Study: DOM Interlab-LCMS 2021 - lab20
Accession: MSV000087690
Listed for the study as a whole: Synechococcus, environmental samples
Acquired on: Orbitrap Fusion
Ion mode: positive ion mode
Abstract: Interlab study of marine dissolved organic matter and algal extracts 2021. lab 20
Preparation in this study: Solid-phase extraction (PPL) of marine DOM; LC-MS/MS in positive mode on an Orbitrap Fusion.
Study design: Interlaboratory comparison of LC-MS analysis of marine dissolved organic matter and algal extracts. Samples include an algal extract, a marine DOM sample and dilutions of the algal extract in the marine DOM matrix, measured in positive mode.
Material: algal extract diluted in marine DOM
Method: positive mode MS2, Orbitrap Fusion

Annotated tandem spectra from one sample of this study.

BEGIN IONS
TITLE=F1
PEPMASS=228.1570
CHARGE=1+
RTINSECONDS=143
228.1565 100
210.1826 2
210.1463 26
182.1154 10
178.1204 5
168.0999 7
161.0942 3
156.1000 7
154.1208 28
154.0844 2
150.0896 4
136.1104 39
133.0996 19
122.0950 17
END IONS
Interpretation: Ion C12H22NO3+, likely [M+H]+ of C12H21NO3; structure open. Estimated probability 0.91.
Peak formulas, by exact mass: m/z 122.0950 C8H12N+ | m/z 133.0996 C10H13+ loss of C2H9NO3 | m/z 136.1104 C9H14N+ loss of C3H8O3 | m/z 150.0896 C9H12NO+ loss of C3H10O2 | m/z 154.0844 C8H12NO2+ loss of C4H10O | m/z 154.1208 C9H16NO+ loss of C3H6O2 | m/z 156.1000 C8H14NO2+ loss of C4H8O | m/z 161.0942 C11H13O+ loss of CH9NO2 | m/z 168.0999 C9H14NO2+ loss of C3H8O | m/z 178.1204 C11H16NO+ loss of CH6O2 | m/z 182.1154 C10H16NO2+ loss of C2H6O | m/z 210.1463 C12H20NO2+ loss of H2O | m/z 228.1565 C12H22NO3+ precursor

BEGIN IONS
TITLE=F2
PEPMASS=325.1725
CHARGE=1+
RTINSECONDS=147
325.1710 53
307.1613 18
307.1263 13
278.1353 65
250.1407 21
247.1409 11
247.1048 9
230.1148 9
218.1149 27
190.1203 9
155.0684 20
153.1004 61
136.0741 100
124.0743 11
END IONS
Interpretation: Ion formula C16H25N2O5+; adduct and structure open. Estimated probability 0.98.
Peak formulas, by exact mass: m/z 124.0743 C7H10NO+ | m/z 136.0741 C8H10NO+ | m/z 153.1004 C8H13N2O+ | m/z 155.0684 C8H11O3+ | m/z 190.1203 C12H16NO+ | m/z 218.1149 C13H16NO2+ | m/z 230.1148 C14H16NO2+ loss of C2H9NO3 | m/z 247.1048 C13H15N2O3+ loss of C3H10O2 | m/z 247.1409 C14H19N2O2+ loss of C2H6O3 | m/z 250.1407 C14H20NO3+ loss of C2H5NO2 | m/z 278.1353 C15H20NO4+ loss of CH5NO | m/z 307.1613 C16H23N2O4+ loss of H2O | m/z 325.1710 C16H25N2O5+ precursor

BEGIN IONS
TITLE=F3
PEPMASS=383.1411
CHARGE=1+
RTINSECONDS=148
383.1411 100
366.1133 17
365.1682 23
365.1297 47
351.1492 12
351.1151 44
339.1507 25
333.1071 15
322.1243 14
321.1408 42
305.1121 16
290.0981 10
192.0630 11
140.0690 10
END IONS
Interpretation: Ion formula C17H23N2O8+; adduct and structure open. Estimated probability 0.91.
Peak formulas, by exact mass: m/z 140.0690 C7H10NO2+ | m/z 192.0630 C10H10NO3+ | m/z 290.0981 C15H16NO5+ loss of C2H7NO3 | m/z 321.1408 C16H21N2O5+ loss of CH2O3 | m/z 322.1243 C16H20NO6+ loss of CH3NO2 | m/z 339.1507 C16H23N2O6+ loss of CO2 | m/z 351.1151 C16H19N2O7+ loss of CH4O | m/z 365.1297 C17H21N2O7+ loss of H2O | m/z 366.1133 C17H20NO8+ loss of NH3 | m/z 383.1411 C17H23N2O8+ precursor

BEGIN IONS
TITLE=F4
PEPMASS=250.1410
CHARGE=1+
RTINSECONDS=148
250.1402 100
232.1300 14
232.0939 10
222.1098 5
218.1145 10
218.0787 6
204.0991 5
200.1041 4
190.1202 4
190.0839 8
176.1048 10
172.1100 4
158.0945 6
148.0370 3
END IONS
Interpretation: Ion formula C14H20NO3+; adduct and structure open. Estimated probability 0.96. Possibly an in-source product of F2.
Peak formulas, by exact mass: m/z 148.0370 C8H6NO2+ | m/z 158.0945 C11H12N+ loss of C3H8O3 | m/z 172.1100 C12H14N+ loss of C2H6O3 | m/z 176.1048 C11H14NO+ loss of C3H6O2 | m/z 190.0839 C11H12NO2+ loss of C3H8O | m/z 190.1202 C12H16NO+ loss of C2H4O2 | m/z 200.1041 C13H14NO+ loss of CH6O2 | m/z 204.0991 C12H14NO2+ loss of C2H6O | m/z 218.1145 C13H16NO2+ loss of CH4O | m/z 222.1098 C12H16NO3+ loss of C2H4 | m/z 232.1300 C14H18NO2+ loss of H2O | m/z 250.1402 C14H20NO3+ precursor

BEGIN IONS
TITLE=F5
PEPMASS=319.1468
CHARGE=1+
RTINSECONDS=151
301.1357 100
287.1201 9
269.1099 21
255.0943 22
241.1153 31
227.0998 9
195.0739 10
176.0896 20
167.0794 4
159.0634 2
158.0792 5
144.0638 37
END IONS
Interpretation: Ion C13H23N2O7+, likely [M+H]+ of C13H22N2O7; structure open. Estimated probability 0.96.
Candidates for C13H22N2O7 [M+H]+, with the chance of each: COC(=O)CCC(N)C(=O)NC(CCC(=O)OC)C(=O)OC (0.27) | COC(=O)CCC(NC(=O)CCC(N)C(=O)OC)C(=O)OC (0.06) | something else (0.67)
Peak formulas, by exact mass: m/z 144.0638 C6H10NO3+ | m/z 158.0792 C7H12NO3+ | m/z 167.0794 C8H11N2O2+ | m/z 176.0896 C7H14NO4+ | m/z 227.0998 C10H15N2O4+ loss of C3H8O3 | m/z 241.1153 C11H17N2O4+ loss of C2H6O3 | m/z 255.0943 C11H15N2O5+ loss of C2H8O2 | m/z 269.1099 C12H17N2O5+ loss of CH6O2 | m/z 287.1201 C12H19N2O6+ loss of CH4O | m/z 301.1357 C13H21N2O6+ loss of H2O

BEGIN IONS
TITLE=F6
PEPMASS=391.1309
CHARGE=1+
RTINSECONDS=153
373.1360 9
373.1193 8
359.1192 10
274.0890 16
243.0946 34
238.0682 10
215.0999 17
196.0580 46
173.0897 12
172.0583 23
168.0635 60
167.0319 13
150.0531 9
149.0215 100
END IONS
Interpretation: Level 4: C15H22N2O10 | [M+H]+.
Peak formulas, by exact mass: m/z 149.0215 C8H5O3+ | m/z 150.0531 C8H8NO2+ | m/z 167.0319 C8H7O4+ | m/z 168.0635 C8H10NO3+ | m/z 172.0583 C7H10NO4+ | m/z 173.0897 C7H13N2O3+ | m/z 196.0580 C9H10NO4+ | m/z 215.0999 C9H15N2O4+ | m/z 238.0682 C11H12NO5+ | m/z 243.0946 C10H15N2O5+ | m/z 274.0890 C11H16NO7+ | m/z 373.1193 C15H21N2O9+ loss of H2O

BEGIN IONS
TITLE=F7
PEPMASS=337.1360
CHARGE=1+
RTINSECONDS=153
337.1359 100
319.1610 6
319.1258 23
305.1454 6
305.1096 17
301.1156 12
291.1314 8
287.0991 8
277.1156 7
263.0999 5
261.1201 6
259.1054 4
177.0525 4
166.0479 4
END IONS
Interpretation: Best ion formula, uncertain: C16H21N2O6+. Estimated probability 0.81.
Peak formulas, by exact mass: m/z 166.0479 C8H8NO3+ | m/z 177.0525 C10H9O3+ | m/z 259.1054 C14H15N2O3+ loss of C2H6O3 | m/z 261.1201 C14H17N2O3+ loss of C2H4O3 | m/z 263.0999 C13H15N2O4+ loss of C3H6O2 | m/z 277.1156 C14H17N2O4+ loss of C2H4O2 | m/z 287.0991 C15H15N2O4+ loss of CH6O2 | m/z 291.1314 C15H19N2O4+ loss of CH2O2 | m/z 301.1156 C16H17N2O4+ loss of 2 H2O | m/z 305.1096 C15H17N2O5+ loss of CH4O | m/z 319.1258 C16H19N2O5+ loss of H2O | m/z 337.1359 C16H21N2O6+ precursor

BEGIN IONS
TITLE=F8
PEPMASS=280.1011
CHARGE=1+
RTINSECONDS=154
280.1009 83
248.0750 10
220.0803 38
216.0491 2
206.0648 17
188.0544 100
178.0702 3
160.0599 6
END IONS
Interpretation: Ion C11H14N5O4+, likely [M+H]+ of C11H13N5O4; structure open. Class: Carboxylic acids and derivatives. Estimated probability 0.94.
Candidates for C11H13N5O4 [M+H]+, with the chance of each: COC(=O)CC(Nc1ncnc2nc[nH]c12)C(=O)OC (in silico) (0.17) | something else (0.83)
Peak formulas, by exact mass: m/z 160.0599 C7H6N5+ | m/z 188.0544 C8H6N5O+ loss of C3H8O3 | m/z 206.0648 C8H8N5O2+ loss of C3H6O2 | m/z 220.0803 C9H10N5O2+ loss of C2H4O2 | m/z 248.0750 C10H10N5O3+ loss of CH4O | m/z 280.1009 C11H14N5O4+ precursor

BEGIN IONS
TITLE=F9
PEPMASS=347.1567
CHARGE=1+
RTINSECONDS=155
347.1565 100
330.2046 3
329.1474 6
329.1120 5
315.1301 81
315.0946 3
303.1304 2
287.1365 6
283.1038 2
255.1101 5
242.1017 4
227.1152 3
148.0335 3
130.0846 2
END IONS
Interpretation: Ion C18H23N2O5+, likely [M+H]+ of C18H22N2O5; structure open. Estimated probability 0.91.
Peak formulas, by exact mass: m/z 255.1101 C15H15N2O2+ loss of C3H8O3 | m/z 287.1365 C16H19N2O3+ loss of C2H4O2 | m/z 315.1301 C17H19N2O4+ loss of CH4O | m/z 347.1565 C18H23N2O5+ precursor

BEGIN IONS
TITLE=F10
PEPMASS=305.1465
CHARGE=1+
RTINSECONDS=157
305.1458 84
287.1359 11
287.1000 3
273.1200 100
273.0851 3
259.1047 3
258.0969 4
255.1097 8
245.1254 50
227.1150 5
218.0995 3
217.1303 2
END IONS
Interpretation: Ion formula C16H21N2O4+; adduct and structure open. Estimated probability 1.00.
Peak formulas, by exact mass: m/z 227.1150 C14H15N2O+ loss of C2H6O3 | m/z 245.1254 C14H17N2O2+ loss of C2H4O2 | m/z 255.1097 C15H15N2O2+ loss of CH6O2 | m/z 273.1200 C15H17N2O3+ loss of CH4O | m/z 287.1359 C16H19N2O3+ loss of H2O | m/z 305.1458 C16H21N2O4+ precursor

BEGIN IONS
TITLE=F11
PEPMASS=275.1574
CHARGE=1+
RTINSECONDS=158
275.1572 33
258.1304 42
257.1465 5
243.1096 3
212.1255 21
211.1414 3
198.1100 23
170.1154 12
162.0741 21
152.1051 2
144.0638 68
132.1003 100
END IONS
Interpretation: Ion C12H23N2O5+, likely [M+H]+ of C12H22N2O5; structure open. Estimated probability 1.00.
Peak formulas, by exact mass: m/z 132.1003 C6H14NO2+ | m/z 144.0638 C6H10NO3+ | m/z 162.0741 C6H12NO4+ | m/z 170.1154 C9H16NO2+ | m/z 198.1100 C10H16NO3+ loss of C2H7NO2 | m/z 212.1255 C11H18NO3+ loss of CH5NO2 | m/z 257.1465 C12H21N2O4+ loss of H2O | m/z 258.1304 C12H20NO5+ loss of NH3 | m/z 275.1572 C12H23N2O5+ precursor

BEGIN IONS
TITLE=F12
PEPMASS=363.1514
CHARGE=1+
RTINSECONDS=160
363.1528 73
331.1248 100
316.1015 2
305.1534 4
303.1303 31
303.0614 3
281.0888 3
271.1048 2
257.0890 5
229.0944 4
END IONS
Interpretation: Ion formula C18H23N2O6+; adduct and structure open. Estimated probability 1.00.
Peak formulas, by exact mass: m/z 229.0944 C13H13N2O2+ | m/z 257.0890 C14H13N2O3+ | m/z 303.1303 C16H19N2O4+ loss of C2H4O2 | m/z 331.1248 C17H19N2O5+ loss of CH4O | m/z 363.1528 C18H23N2O6+ precursor

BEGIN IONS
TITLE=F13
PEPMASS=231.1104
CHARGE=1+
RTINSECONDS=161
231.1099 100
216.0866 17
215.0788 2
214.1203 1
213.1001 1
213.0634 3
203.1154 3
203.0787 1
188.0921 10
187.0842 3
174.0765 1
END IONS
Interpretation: Ion C13H15N2O2+, likely [M+H]+ of C13H14N2O2; structure open. Estimated probability 0.81.
Peak formulas, by exact mass: m/z 187.0842 C11H11N2O+ loss of C2H4O | m/z 188.0921 C11H12N2O+• | m/z 203.1154 C12H15N2O+ loss of CO | m/z 213.1001 C13H13N2O+ loss of H2O | m/z 215.0788 C12H11N2O2+ loss of CH4 | m/z 216.0866 C12H12N2O2+• | m/z 231.1099 C13H15N2O2+ precursor

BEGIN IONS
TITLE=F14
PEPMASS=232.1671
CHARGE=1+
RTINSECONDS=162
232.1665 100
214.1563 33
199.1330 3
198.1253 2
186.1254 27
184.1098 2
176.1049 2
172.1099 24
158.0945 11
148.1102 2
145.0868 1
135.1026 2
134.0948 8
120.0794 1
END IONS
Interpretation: Ion C15H22NO+, likely [M+H]+ of C15H21NO; structure open. Estimated probability 0.91.
Peak formulas, by exact mass: m/z 120.0794 C8H10N+ | m/z 134.0948 C9H12N+ loss of C6H10O | m/z 148.1102 C10H14N+ loss of C5H8O | m/z 158.0945 C11H12N+ loss of C4H10O | m/z 172.1099 C12H14N+ loss of C3H8O | m/z 176.1049 C11H14NO+ loss of C4H8 | m/z 184.1098 C13H14N+ loss of C2H8O | m/z 186.1254 C13H16N+ loss of C2H6O | m/z 198.1253 C14H16N+ loss of CH6O | m/z 214.1563 C15H20N+ loss of H2O | m/z 232.1665 C15H22NO+ precursor

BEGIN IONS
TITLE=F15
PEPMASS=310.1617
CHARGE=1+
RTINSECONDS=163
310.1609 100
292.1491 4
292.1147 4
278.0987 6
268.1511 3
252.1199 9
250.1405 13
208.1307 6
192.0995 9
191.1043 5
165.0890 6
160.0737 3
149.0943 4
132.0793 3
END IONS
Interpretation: Ion formula C16H24NO5+; adduct and structure open. Estimated probability 0.99.
Peak formulas, by exact mass: m/z 132.0793 C9H10N+ | m/z 149.0943 C10H13O+ | m/z 160.0737 C10H10NO+ | m/z 165.0890 C10H13O2+ | m/z 191.1043 C12H15O2+ | m/z 192.0995 C11H14NO2+ | m/z 208.1307 C12H18NO2+ | m/z 250.1405 C14H20NO3+ loss of C2H4O2 | m/z 252.1199 C13H18NO4+ loss of C3H6O | m/z 268.1511 C14H22NO4+ loss of C2H2O | m/z 310.1609 C16H24NO5+ precursor

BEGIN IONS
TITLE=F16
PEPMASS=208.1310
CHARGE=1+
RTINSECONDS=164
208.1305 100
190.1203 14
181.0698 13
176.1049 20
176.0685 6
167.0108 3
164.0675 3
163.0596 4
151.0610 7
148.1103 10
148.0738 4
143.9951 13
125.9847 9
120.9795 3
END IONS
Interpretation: Ion formula C12H18NO2+; adduct and structure open. Estimated probability 0.99.
Peak formulas, by exact mass: m/z 148.0738 C9H10NO+ loss of C3H8O | m/z 148.1103 C10H14N+ loss of C2H4O2 | m/z 151.0610 C8H9NO2+• | m/z 176.1049 C11H14NO+ loss of CH4O | m/z 190.1203 C12H16NO+ loss of H2O | m/z 208.1305 C12H18NO2+ precursor

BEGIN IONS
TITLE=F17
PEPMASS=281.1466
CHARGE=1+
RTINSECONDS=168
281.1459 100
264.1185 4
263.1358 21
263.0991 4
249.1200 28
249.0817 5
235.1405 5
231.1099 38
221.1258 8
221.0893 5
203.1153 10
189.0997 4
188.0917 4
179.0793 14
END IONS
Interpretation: Ion C14H21N2O4+, likely [M+H]+ of C14H20N2O4; structure open. Estimated probability 0.83.
Peak formulas, by exact mass: m/z 179.0793 C9H11N2O2+ | m/z 188.0917 C11H12N2O+• | m/z 189.0997 C11H13N2O+ loss of C3H8O3 | m/z 203.1153 C12H15N2O+ loss of C2H6O3 | m/z 221.0893 C11H13N2O3+ loss of C3H8O | m/z 221.1258 C12H17N2O2+ loss of C2H4O2 | m/z 231.1099 C13H15N2O2+ loss of CH6O2 | m/z 235.1405 C13H19N2O2+ loss of CH2O2 | m/z 249.1200 C13H17N2O3+ loss of CH4O | m/z 263.1358 C14H19N2O3+ loss of H2O | m/z 281.1459 C14H21N2O4+ precursor

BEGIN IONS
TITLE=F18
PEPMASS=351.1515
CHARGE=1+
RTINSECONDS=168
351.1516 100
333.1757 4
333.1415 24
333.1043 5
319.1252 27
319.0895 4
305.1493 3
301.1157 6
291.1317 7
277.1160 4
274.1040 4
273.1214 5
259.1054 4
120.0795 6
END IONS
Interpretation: Ion formula C17H23N2O6+; adduct and structure open. Estimated probability 0.97.
Peak formulas, by exact mass: m/z 120.0795 C8H10N+ | m/z 259.1054 C14H15N2O3+ loss of C3H8O3 | m/z 274.1040 C15H16NO4+ loss of C2H7NO2 | m/z 277.1160 C14H17N2O4+ loss of C3H6O2 | m/z 301.1157 C16H17N2O4+ loss of CH6O2 | m/z 319.1252 C16H19N2O5+ loss of CH4O | m/z 333.1415 C17H21N2O5+ loss of H2O | m/z 351.1516 C17H23N2O6+ precursor

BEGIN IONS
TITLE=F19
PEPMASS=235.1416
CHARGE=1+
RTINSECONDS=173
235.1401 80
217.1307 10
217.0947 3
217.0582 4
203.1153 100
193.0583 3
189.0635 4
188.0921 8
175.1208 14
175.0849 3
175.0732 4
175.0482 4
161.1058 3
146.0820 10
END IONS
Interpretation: Ion C13H19N2O2+, likely [M+H]+ of C13H18N2O2; structure open. Estimated probability 0.71.
Peak formulas, by exact mass: m/z 175.0732 C11H11O2+ loss of C2H8N2 | m/z 175.1208 C11H15N2+ loss of C2H4O2 | m/z 203.1153 C12H15N2O+ loss of CH4O | m/z 217.1307 C13H17N2O+ loss of H2O | m/z 235.1401 C13H19N2O2+ precursor

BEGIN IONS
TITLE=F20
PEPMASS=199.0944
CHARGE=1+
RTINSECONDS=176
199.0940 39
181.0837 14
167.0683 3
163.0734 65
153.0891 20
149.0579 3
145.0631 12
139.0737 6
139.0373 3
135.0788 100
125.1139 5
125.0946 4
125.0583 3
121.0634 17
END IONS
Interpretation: Ion C10H15O4+, likely [M+H]+ of C10H14O4; structure open. Estimated probability 0.82.
Peak formulas, by exact mass: m/z 121.0634 C8H9O+ loss of C2H6O3 | m/z 125.0946 C8H13O+ loss of C2H2O3 | m/z 135.0788 C9H11O+ loss of CH2O2 + H2O | m/z 139.0737 C8H11O2+ loss of C2H4O2 | m/z 145.0631 C10H9O+ loss of 3 H2O | m/z 153.0891 C9H13O2+ loss of CH2O2 | m/z 163.0734 C10H11O2+ loss of 2 H2O | m/z 181.0837 C10H13O3+ loss of H2O | m/z 199.0940 C10H15O4+ precursor
